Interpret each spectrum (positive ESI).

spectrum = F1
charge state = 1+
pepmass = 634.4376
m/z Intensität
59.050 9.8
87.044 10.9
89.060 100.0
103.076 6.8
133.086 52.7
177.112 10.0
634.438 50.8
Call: Ion C29H64NO13+, likely [M+NH4]+ of C29H60O13; structure open. Eluted at 4.3 min.
Fragment ions: 634.438 C29H64NO13+ precursor; 103.076 C5H11O2+; 89.060 C4H9O2+; 87.044 C4H7O2+; 59.050 C3H7O+

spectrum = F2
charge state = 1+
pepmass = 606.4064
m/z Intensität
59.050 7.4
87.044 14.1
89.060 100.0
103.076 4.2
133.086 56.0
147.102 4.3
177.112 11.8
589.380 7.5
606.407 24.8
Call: Ion C27H60NO13+, likely [M+NH4]+ of C27H56O13; structure open. Eluted at 4.3 min.
Fragment ions: 606.407 C27H60NO13+ precursor; 589.380 C27H57O13+ loss of NH3; 147.102 C7H15O3+; 103.076 C5H11O2+; 89.060 C4H9O2+; 87.044 C4H7O2+; 59.050 C3H7O+

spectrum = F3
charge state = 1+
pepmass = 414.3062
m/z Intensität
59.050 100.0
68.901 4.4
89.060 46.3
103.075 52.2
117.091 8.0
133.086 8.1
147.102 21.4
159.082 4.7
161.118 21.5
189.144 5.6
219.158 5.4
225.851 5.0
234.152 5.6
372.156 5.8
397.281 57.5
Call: Ion C19H44NO8+, likely [M+NH4]+ of C19H40O8; structure open. Eluted at 4.3 min.
Fragment ions: 161.118 C8H17O3+; 147.102 C7H15O3+; 117.091 C6H13O2+; 103.075 C5H11O2+; 89.060 C4H9O2+; 59.050 C3H7O+

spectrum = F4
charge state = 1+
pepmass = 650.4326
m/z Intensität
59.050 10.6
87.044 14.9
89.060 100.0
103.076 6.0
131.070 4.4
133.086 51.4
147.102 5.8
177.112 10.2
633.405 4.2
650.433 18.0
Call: Ion C29H64NO14+, likely [M+NH4]+ of C29H60O14; structure open. Eluted at 4.4 min.
Fragment ions: 650.433 C29H64NO14+ precursor; 633.405 C29H61O14+ loss of NH3; 147.102 C7H15O3+; 131.070 C6H11O3+; 103.076 C5H11O2+; 89.060 C4H9O2+; 87.044 C4H7O2+; 59.050 C3H7O+

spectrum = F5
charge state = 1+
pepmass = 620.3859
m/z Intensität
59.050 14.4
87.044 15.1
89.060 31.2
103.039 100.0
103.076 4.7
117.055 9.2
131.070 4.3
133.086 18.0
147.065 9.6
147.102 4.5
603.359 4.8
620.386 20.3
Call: Ion C27H58NO14+, likely [M+NH4]+ of C27H54O14; structure open. Class: Carboxylic acids and derivatives. Eluted at 4.4 min.
Fragment ions: 620.386 C27H58NO14+ precursor; 603.359 C27H55O14+ loss of NH3; 147.102 C7H15O3+; 147.065 C6H11O4+; 131.070 C6H11O3+; 117.055 C5H9O3+; 103.076 C5H11O2+; 103.039 C4H7O3+; 89.060 C4H9O2+; 87.044 C4H7O2+; 59.050 C3H7O+

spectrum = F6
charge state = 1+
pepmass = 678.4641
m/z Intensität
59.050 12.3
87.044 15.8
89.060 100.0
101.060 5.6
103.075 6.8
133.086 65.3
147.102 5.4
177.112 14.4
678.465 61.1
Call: Ion C31H68NO14+, likely [M+NH4]+ of C31H64O14; structure open. Class: Organooxygen compounds. Eluted at 4.4 min.
Fragment ions: 678.465 C31H68NO14+ precursor; 147.102 C7H15O3+; 103.075 C5H11O2+; 101.060 C5H9O2+; 89.060 C4H9O2+; 87.044 C4H7O2+; 59.050 C3H7O+

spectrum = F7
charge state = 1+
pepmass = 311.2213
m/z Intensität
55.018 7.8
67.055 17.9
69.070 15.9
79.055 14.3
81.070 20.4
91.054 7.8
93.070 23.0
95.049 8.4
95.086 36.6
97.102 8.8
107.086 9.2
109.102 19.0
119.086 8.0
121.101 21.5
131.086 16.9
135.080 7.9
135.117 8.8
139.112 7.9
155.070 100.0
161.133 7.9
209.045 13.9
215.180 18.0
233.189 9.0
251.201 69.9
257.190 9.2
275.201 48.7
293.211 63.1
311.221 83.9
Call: Tentative composition C18H31O4+. Eluted at 4.5 min.
Fragment ions: 311.221 C18H31O4+ precursor; 293.211 C18H29O3+ loss of H2O; 275.201 C18H27O2+ loss of 2 H2O; 257.190 C18H25O+ loss of 3 H2O; 251.201 C16H27O2+ loss of C2H4O2; 233.189 C16H25O+ loss of C2H6O3; 215.180 C16H23+ loss of C2H8O4; 161.133 C12H17+; 155.070 C8H11O3+; 139.112 C9H15O+; 135.117 C10H15+; 135.080 C9H11O+; 131.086 C10H11+; 121.101 C9H13+; 119.086 C9H11+; 109.102 C8H13+; 107.086 C8H11+; 97.102 C7H13+; 95.086 C7H11+; 95.049 C6H7O+; 93.070 C7H9+; 91.054 C7H7+; 81.070 C6H9+; 79.055 C6H7+; 69.070 C5H9+; 67.055 C5H7+; 55.018 C3H3O+

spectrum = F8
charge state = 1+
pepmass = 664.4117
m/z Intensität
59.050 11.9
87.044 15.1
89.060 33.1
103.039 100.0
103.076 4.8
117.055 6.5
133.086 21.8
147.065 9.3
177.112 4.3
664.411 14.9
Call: Ion C29H62NO15+, likely [M+NH4]+ of C29H58O15; structure open. Class: Carboxylic acids and derivatives. Eluted at 4.5 min.
Fragment ions: 664.411 C29H62NO15+ precursor; 147.065 C6H11O4+; 117.055 C5H9O3+; 103.076 C5H11O2+; 103.039 C4H7O3+; 89.060 C4H9O2+; 87.044 C4H7O2+; 59.050 C3H7O+

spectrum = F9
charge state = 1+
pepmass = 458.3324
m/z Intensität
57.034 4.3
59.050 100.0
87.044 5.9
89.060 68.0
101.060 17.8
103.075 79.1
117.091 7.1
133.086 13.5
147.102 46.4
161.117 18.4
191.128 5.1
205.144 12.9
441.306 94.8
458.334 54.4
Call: Ion C21H48NO9+, likely [M+NH4]+ of C21H44O9; structure open. Eluted at 4.5 min.
Fragment ions: 458.334 C21H48NO9+ precursor; 441.306 C21H45O9+ loss of NH3; 205.144 C10H21O4+; 191.128 C9H19O4+; 161.117 C8H17O3+; 147.102 C7H15O3+; 117.091 C6H13O2+; 103.075 C5H11O2+; 101.060 C5H9O2+; 89.060 C4H9O2+; 87.044 C4H7O2+; 59.050 C3H7O+; 57.034 C3H5O+
Ranked candidates for C21H44O9 [M+NH4]+: CCCCOCCOCCOCCOCCOCCOCCOCCOCCOC 17%; other 83%

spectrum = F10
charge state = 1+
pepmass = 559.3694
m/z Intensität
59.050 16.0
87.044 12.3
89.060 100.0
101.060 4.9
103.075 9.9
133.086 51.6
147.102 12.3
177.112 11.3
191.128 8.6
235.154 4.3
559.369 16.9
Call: Tentative composition C26H55O12+. Eluted at 4.5 min.
Fragment ions: 559.369 C26H55O12+ precursor; 235.154 C11H23O5+; 191.128 C9H19O4+; 147.102 C7H15O3+; 103.075 C5H11O2+; 101.060 C5H9O2+; 89.060 C4H9O2+; 87.044 C4H7O2+; 59.050 C3H7O+

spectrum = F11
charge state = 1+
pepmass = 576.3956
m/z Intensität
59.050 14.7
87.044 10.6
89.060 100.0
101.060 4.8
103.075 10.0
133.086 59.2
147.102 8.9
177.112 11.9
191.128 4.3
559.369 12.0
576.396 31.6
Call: Ion C26H58NO12+, likely [M+NH4]+ of C26H54O12; structure open. Class: Organooxygen compounds. Eluted at 4.5 min.
Fragment ions: 576.396 C26H58NO12+ precursor; 559.369 C26H55O12+ loss of NH3; 191.128 C9H19O4+; 147.102 C7H15O3+; 103.075 C5H11O2+; 101.060 C5H9O2+; 89.060 C4H9O2+; 87.044 C4H7O2+; 59.050 C3H7O+
Ranked candidates for C26H54O12 [M+NH4]+: COCCOCCOCCOCCOCCOCCOCCOCCOCCOCCOCCOC(C)C 21%; CCCOCCOCCOCCOCCOCCOCCOCCOCCOCCOCCOCCOC 9%; CCCOCCOCCOCCOCC(COCCOCCOCCOC)OCCOCCOCCOC 4%; other 66%

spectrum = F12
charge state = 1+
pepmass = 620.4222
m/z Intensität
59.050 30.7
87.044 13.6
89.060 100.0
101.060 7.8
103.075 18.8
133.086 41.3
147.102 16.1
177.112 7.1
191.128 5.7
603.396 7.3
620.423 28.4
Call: Ion C28H62NO13+, likely [M+NH4]+ of C28H58O13; structure open. Eluted at 4.5 min.
Fragment ions: 620.423 C28H62NO13+ precursor; 603.396 C28H59O13+ loss of NH3; 191.128 C9H19O4+; 147.102 C7H15O3+; 103.075 C5H11O2+; 101.060 C5H9O2+; 89.060 C4H9O2+; 87.044 C4H7O2+; 59.050 C3H7O+

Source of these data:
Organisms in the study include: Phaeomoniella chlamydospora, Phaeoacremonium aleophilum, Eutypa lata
Mass spectrometer: Q Exactive
This injection: material: fungal culture extract
Dataset: Fungal Siderophores
Keywords: Wine, Fungus, Siderophore
